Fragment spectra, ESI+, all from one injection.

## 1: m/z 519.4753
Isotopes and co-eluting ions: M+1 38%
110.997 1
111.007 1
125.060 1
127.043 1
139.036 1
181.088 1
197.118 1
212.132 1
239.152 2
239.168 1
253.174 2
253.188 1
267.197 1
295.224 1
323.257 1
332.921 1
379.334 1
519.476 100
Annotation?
Unassigned. Elutes at 368 s. Energy setting: 20.

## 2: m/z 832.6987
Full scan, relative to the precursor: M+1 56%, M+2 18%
135.117 5
147.117 7 C11H15+
149.132 3 C11H17+
161.133 8 C12H17+
175.148 4 C13H19+
239.237 3 C16H31O+
243.209 5
383.278 3 C22H39O5+
397.381 100 C29H49+
398.384 31
399.388 4
401.290 7 C22H41O6+
Identity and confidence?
Level 2: Sitoindoside I | C51H90O7 | [M+NH4]+ | CCCCCCCCCCCCCCCC(=O)OCC1OC(OC2CCC3(C)C(=CCC4C3CCC3(C)C(C(C)CCC(CC)C(C)C)CCC43)C2)C(O)C(O)C1O The spectrum does not place double bonds or branches. Elutes at 373 s. Energy setting: 20.

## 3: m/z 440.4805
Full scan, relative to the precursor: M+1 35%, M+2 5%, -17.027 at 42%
111.114 16
111.121 13
113.134 4
125.132 16 C9H17+
127.153 4
153.173 4
231.223 4
255.248 4
423.413 3
423.456 100 C29H59O+ (NH3 lost)
424.433 6
424.458 35
Identity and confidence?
Ion formula C29H62NO+; adduct and structure open. Elutes at 377 s. Energy setting: 20.

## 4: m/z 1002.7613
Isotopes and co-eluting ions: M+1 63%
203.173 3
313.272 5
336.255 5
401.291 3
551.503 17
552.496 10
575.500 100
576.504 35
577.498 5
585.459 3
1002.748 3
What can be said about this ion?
No confident match or formula. Elutes at 364 s. Energy setting: 20.

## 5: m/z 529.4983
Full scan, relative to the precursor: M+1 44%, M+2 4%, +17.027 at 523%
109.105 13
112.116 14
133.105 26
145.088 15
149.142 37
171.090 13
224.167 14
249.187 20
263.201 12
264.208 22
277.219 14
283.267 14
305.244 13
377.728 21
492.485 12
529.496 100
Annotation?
Unassigned. Elutes at 393 s. Energy setting: 20.

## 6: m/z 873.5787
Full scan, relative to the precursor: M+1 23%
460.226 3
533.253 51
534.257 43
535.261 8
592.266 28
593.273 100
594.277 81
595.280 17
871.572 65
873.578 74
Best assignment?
Not annotated. Elutes at 369 s. Energy setting: 20.

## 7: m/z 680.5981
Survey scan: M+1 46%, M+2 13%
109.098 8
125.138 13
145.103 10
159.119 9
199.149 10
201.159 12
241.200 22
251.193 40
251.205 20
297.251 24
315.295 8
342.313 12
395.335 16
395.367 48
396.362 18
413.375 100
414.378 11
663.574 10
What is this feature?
Unknown. Elutes at 394 s. Energy setting: 20.

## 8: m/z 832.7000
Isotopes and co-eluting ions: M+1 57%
109.101 3 C8H13+
135.117 4
147.118 6
149.135 3
161.132 10 C12H17+
175.148 4 C13H19+
189.164 3 C14H21+
239.236 3 C16H31O+
243.207 5
257.226 3 C19H29+
397.381 100 C29H49+
398.385 35
399.388 3
401.288 9 C22H41O6+
Best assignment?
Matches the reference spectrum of Sitoindoside I. Formula C51H90O7, ion [M+NH4]+, structure CCCCCCCCCCCCCCCC(=O)OCC1OC(OC2CCC3(C)C(=CCC4C3CCC3(C)C(C(C)CCC(CC)C(C)C)CCC43)C2)C(O)C(O)C1O. The spectrum does not place double bonds or branches. Elutes at 377 s. Energy setting: 20.

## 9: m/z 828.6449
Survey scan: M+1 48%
395.361 4
687.628 100 C45H83O4+
688.628 49
689.587 3
689.632 5
689.658 4
690.645 3
828.643 8 precursor
Which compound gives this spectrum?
Lipid: PE 42:2 (C47H90NO8P, [M+H]+). Elutes at 365 s. Energy setting: 20.

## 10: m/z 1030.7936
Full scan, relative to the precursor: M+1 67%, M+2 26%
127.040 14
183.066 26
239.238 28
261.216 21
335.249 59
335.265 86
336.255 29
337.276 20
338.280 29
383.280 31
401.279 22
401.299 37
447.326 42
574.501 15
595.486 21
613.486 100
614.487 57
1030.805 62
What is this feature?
No confident match or formula. Elutes at 384 s. Energy setting: 20.

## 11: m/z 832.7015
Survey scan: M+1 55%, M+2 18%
109.103 3
147.117 6 C11H15+
161.123 4
161.133 6 C12H17+
175.147 4 C13H19+
243.209 4 C18H27+
383.272 3
397.382 100 C29H49+
398.387 27
399.387 3
401.289 7 C22H41O6+
Which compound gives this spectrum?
C51H90O7, seen as [M+NH4]+. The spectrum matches Sitoindoside I, CCCCCCCCCCCCCCCC(=O)OCC1OC(OC2CCC3(C)C(=CCC4C3CCC3(C)C(C(C)CCC(CC)C(C)C)CCC43)C2)C(O)C(O)C1O (MSI level 2). Chain, branch and double-bond positions are not determined. Elutes at 371 s. Energy setting: 20.

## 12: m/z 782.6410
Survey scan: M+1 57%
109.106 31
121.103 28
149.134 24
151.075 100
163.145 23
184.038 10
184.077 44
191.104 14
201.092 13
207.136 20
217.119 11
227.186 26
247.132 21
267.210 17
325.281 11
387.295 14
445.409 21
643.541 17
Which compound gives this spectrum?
No annotation. Elutes at 378 s. Energy setting: 20.

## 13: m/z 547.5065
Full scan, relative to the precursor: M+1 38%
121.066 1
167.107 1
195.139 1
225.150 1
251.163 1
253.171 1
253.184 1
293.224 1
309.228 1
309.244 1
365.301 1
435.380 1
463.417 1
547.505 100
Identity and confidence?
Not annotated. Elutes at 397 s. Energy setting: 20.

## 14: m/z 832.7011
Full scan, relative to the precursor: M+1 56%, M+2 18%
135.118 5
147.118 9 C11H15+
161.133 6 C12H17+
175.150 4
189.164 3 C14H21+
243.211 4 C18H27+
257.227 3 C19H29+
383.282 4
397.382 100 C29H49+
398.386 33
399.390 4
401.287 8 C22H41O6+
What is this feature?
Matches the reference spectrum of Sitoindoside I. Formula C51H90O7, ion [M+NH4]+, structure C(CCCCCCCCCCCCCC)C(=O)OCC1OC(OC2CCC3(C)C(=CCC4C3CCC3(C)C(C(C)CCC(CC)C(C)C)CCC43)C2)C(O)C(O)C1O. Branching and double-bond position are not determined by this spectrum. Elutes at 375 s. Energy setting: 20.

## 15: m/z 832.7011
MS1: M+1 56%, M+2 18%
135.118 5
147.117 8 C11H15+
149.133 4 C11H17+
161.133 7 C12H17+
175.149 4 C13H19+
189.165 3 C14H21+
243.210 3 C18H27+
397.382 100 C29H49+
398.387 35
399.392 4
401.291 8 C22H41O6+
Best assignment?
Neutral formula C51H90O7 ([M+NH4]+); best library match Sitoindoside I, SMILES C(CCCCCCCCC)CCCCCC(=O)OCC1OC(OC2CCC3(C)C(=CCC4C3CCC3(C)C(C(C)CCC(CC)C(C)C)CCC43)C2)C(O)C(O)C1O. The spectrum does not place double bonds or branches. Elutes at 375 s. Energy setting: 20.

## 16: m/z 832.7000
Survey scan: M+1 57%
135.118 7
147.117 4 C11H15+
161.131 7 C12H17+
175.149 3 C13H19+
189.162 4
203.178 3 C15H23+
215.177 3
243.206 4
257.218 6
315.304 3 C23H39+
397.381 100 C29H49+
398.385 34
399.393 4
401.285 8 C29H37O+
Identity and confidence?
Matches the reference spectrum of Sitoindoside I. Formula C51H90O7, ion [M+NH4]+, structure O(CC1OC(OC2CCC3(C)C(=CCC4C3CCC3(C)C(C(C)CCC(CC)C(C)C)CCC43)C2)C(O)C(O)C1O)C(=O)CCCCCCCCCCCCCCC. Branching and double-bond position are not determined by this spectrum. Elutes at 378 s. Energy setting: 20.

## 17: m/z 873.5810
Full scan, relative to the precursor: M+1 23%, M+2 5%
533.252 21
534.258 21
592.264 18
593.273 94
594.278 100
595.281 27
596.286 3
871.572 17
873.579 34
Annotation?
No annotation. Elutes at 382 s. Energy setting: 20.

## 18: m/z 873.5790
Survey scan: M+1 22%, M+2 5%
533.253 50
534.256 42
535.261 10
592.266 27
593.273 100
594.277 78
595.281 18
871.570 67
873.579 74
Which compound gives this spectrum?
No annotation. Elutes at 367 s. Energy setting: 20.

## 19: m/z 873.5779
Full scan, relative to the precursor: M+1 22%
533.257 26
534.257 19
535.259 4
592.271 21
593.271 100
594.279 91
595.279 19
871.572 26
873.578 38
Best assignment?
No annotation. Elutes at 384 s. Energy setting: 20.

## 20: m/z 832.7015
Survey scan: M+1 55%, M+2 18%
135.117 6
147.118 8 C11H15+
149.135 4
161.133 10 C12H17+
175.147 4 C13H19+
189.163 4 C14H21+
203.180 4 C15H23+
239.235 4 C16H31O+
243.210 4 C18H27+
257.226 4 C19H29+
397.382 100 C29H49+
398.385 29
399.374 4
401.286 7
Best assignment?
Neutral formula C51H90O7 ([M+NH4]+); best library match Sitoindoside I, SMILES CCCCCCCCCCCCCCCC(=O)OCC1OC(OC2CCC3(C)C(=CCC4C3CCC3(C)C(C(C)CCC(CC)C(C)C)CCC43)C2)C(O)C(O)C1O. Chain isomers are possible. Elutes at 372 s. Energy setting: 20.

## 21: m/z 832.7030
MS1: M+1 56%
127.040 9
147.114 10
149.128 5
161.061 4 C10H9O2+
161.136 10
175.150 7
215.185 5
239.231 10
243.211 9 C18H27+
257.239 6
287.274 10 C21H35+
384.277 5 C21H38NO5+
397.357 10
397.381 100 C29H49+
398.378 23 C28H48N+
398.397 28 C25H52NO2+
401.295 5
690.667 5
What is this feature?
Ion formula C51H94NO7+; adduct and structure open. Likely class: Steroids and steroid derivatives. Elutes at 380 s. Energy setting: 20.

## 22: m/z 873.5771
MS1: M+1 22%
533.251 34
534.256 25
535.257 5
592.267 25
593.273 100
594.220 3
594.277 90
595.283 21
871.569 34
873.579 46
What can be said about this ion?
Not annotated. Elutes at 377 s. Energy setting: 20.

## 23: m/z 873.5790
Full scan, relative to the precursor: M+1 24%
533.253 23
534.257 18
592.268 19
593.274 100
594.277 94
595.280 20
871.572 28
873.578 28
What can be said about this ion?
Unassigned. Elutes at 379 s. Energy setting: 20.

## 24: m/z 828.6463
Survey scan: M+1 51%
687.628 100 C45H83O4+
688.633 52 C41H87NO4P+
689.634 13
Annotation?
[M+H]+ of PE 42:2, C47H90NO8P (rule-based lipid annotation). Elutes at 363 s. Energy setting: 20.

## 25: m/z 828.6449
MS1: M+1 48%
123.120 3
311.289 3
337.278 3
395.355 7
397.384 6 C29H49+
687.564 4
687.627 100 C45H83O4+
688.627 58
689.628 13
828.645 7 precursor
Best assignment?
Fragments are those of a phosphatidylethanolamine. Mass fits PE 42:2, C47H90NO8P, as [M+H]+. Elutes at 366 s. Energy setting: 20.

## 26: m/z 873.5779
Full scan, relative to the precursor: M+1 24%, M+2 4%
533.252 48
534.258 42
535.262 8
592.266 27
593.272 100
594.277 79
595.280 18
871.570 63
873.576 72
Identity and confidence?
No confident match or formula. Elutes at 372 s. Energy setting: 20.

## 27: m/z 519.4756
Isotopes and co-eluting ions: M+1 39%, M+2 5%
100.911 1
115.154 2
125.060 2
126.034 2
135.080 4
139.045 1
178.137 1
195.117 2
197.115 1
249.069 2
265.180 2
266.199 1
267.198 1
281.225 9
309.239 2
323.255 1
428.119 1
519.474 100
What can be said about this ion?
No confident match or formula. Elutes at 371 s. Energy setting: 20.

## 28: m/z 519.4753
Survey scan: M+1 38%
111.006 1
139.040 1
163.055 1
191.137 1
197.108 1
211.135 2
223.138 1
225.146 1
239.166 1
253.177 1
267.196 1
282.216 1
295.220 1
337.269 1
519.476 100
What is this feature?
Unknown. Elutes at 367 s. Energy setting: 20.

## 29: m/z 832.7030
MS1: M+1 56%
109.104 8
111.116 10 C8H15+
135.120 6
161.125 9
161.132 10 C12H17+
173.134 7
222.109 12
239.231 8
261.260 10
265.260 14
287.267 6
383.298 8
397.382 100 C29H49+
398.358 8
398.380 23 C28H48N+
398.397 14 C25H52NO2+
401.293 30
690.647 15
Annotation?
Ion formula C51H94NO7+; adduct and structure open. Elutes at 380 s. Energy setting: 20.

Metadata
Listed for the study as a whole: Arabidopsis thaliana, Oryza sativa, Solanum melongena, blank sample
MS platform: Waters XEVO-G2QTOF
Study: A lipidome atlas in MS-DIAL 4 (Plants study)
Accession: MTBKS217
